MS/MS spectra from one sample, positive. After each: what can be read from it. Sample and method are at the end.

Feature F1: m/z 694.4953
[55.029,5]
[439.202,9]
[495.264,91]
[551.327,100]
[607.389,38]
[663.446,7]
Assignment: Not annotated. Retention time: 12.2 min.

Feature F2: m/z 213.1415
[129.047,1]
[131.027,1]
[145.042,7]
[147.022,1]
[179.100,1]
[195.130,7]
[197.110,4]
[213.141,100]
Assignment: Unknown. Retention time: 12.2 min.

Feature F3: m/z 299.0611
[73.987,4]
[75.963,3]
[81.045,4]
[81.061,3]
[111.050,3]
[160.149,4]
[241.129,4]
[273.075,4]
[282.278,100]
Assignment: Not annotated. Retention time: 13.2 min.

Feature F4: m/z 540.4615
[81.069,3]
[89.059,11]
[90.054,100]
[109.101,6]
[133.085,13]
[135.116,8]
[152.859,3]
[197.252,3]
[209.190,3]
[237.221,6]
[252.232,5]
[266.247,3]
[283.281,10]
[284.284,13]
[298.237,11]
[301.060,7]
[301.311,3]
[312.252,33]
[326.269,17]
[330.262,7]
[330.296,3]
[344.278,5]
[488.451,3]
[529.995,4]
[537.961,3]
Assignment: C32H62NO5+; most likely C32H61NO5 as [M+H]+. No structure assigned. Likely class: Carboxylic acids and derivatives. (p = 0.95). Retention time: 13.2 min.
Fragment ions: 344.278 C19H38NO4+; 330.262 C18H36NO4+; 312.252 C18H34NO3+; 298.237 C17H32NO3+; 237.221 C16H29O+; 135.116 C10H15+; 109.101 C8H13+; 90.054 C3H8NO2+
Structure candidates for C32H61NO5 [M+H]+, most likely first: CC(C)CCCCCCCCCCCC(=O)OC(CCCCCCCCCC(C)C)CC(=O)NCC(=O)O, p=0.18; not listed, p=0.82

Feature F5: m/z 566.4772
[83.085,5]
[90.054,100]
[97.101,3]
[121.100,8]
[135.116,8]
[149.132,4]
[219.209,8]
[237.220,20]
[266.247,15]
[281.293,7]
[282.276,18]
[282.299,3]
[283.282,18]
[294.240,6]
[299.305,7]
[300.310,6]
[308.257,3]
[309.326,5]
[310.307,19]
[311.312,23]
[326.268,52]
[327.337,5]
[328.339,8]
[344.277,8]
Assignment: C34H64NO5+; most likely C34H63NO5 as [M+H]+. No structure assigned. Likely class: Carboxylic acids and derivatives. (p = 0.95). Retention time: 13.6 min.
Fragment ions: 344.277 C19H38NO4+; 326.268 C19H36NO3+; 266.247 C17H32NO+; 237.220 C16H29O+; 219.209 C16H27+; 149.132 C11H17+; 135.116 C10H15+; 121.100 C9H13+; 90.054 C3H8NO2+; 83.085 C6H11+
Structure candidates for C34H63NO5 [M+H]+, most likely first: COC(=O)CNC(=O)CC(CCCCCCCCCCC(C)C)OC(=O)CCC=CCCCCCCCC(C)C (in silico), p=0.21; not listed, p=0.79

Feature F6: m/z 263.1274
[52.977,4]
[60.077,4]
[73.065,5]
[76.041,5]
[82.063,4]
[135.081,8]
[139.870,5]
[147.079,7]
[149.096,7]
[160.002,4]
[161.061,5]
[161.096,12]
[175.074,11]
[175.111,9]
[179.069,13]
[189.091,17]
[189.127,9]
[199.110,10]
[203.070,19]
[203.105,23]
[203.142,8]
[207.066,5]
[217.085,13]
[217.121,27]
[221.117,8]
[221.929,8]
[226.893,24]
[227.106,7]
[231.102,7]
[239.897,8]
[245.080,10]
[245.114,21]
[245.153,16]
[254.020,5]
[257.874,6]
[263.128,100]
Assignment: Ion formula C15H19O4+; adduct and structure open. (p = 1.00). Retention time: 14.7 min.
Fragment ions: 263.128 C15H19O4+ precursor; 227.106 C15H15O2+ (loss of 2 H2O); 221.117 C13H17O3+ (loss of C2H2O); 217.121 C14H17O2+ (loss of CH2O2); 217.085 C13H13O3+ (loss of C2H6O); 203.105 C13H15O2+ (loss of C2H4O2); 203.070 C12H11O3+ (loss of C3H8O); 199.110 C14H15O+ (loss of CH2O2 + H2O); 189.127 C13H17O+ (loss of C2H2O3); 189.091 C12H13O2+ (loss of C3H6O2); 179.069 C10H11O3+ (loss of C5H8O); 175.111 C12H15O+ (loss of C3H4O3); 175.074 C11H11O2+ (loss of C4H8O2); 161.096 C11H13O+; 149.096 C10H13O+; 147.079 C10H11O+; 135.081 C9H11O+; 73.065 C4H9O+
Structure candidates for C15H18O4 [M+H]+, most likely first: Helenalin, C=C1C(=O)OC2CC(C)C3C=CC(=O)C3(C)C(O)C12, p=0.24; Austricine, CC1=CC(=O)C2=C(C)CC(O)C3C(C)C(=O)OC3C12, p=0.03; not listed, p=0.73

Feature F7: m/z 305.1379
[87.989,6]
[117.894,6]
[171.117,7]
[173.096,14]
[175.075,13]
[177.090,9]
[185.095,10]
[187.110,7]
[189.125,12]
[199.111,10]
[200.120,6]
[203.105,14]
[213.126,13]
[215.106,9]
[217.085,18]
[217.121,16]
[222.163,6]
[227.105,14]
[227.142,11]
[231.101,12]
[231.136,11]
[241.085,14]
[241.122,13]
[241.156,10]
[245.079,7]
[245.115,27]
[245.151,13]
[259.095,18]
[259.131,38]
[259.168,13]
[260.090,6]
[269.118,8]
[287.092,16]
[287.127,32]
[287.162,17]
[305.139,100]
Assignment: Ion formula C17H21O5+; adduct and structure open. (p = 1.00). Retention time: 15.3 min.
Fragment ions: 305.139 C17H21O5+ precursor; 287.127 C17H19O4+ (loss of H2O); 259.131 C16H19O3+ (loss of CH2O2); 259.095 C15H15O4+ (loss of C2H6O); 245.115 C15H17O3+ (loss of C2H4O2); 245.079 C14H13O4+ (loss of C3H8O); 241.122 C16H17O2+ (loss of CH2O2 + H2O); 241.085 C15H13O3+ (loss of C2H8O2); 231.136 C15H19O2+ (loss of C2H2O3); 231.101 C14H15O3+ (loss of C3H6O2); 227.142 C16H19O+ (loss of CH2O4); 227.105 C15H15O2+ (loss of C2H6O3); 217.121 C14H17O2+ (loss of C3H4O3); 217.085 C13H13O3+ (loss of C4H8O2); 215.106 C14H15O2+ (loss of C3H6O3); 213.126 C15H17O+ (loss of C2H4O4); 203.105 C13H15O2+; 199.111 C14H15O+; 187.110 C13H15O+; 185.095 C13H13O+; 177.090 C11H13O2+; 175.075 C11H11O2+; 173.096 C12H13O+; 171.117 C13H15+

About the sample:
Source given for the study: environmental samples
Instrument: LTQ Orbitrap Elite
Study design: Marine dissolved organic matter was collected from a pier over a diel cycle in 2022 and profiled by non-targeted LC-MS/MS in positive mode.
Material: seawater dissolved organic matter
Setting: coastal pier, diel sampling
Method: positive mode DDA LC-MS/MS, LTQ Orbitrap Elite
Extract: PPL solid-phase extraction
Title: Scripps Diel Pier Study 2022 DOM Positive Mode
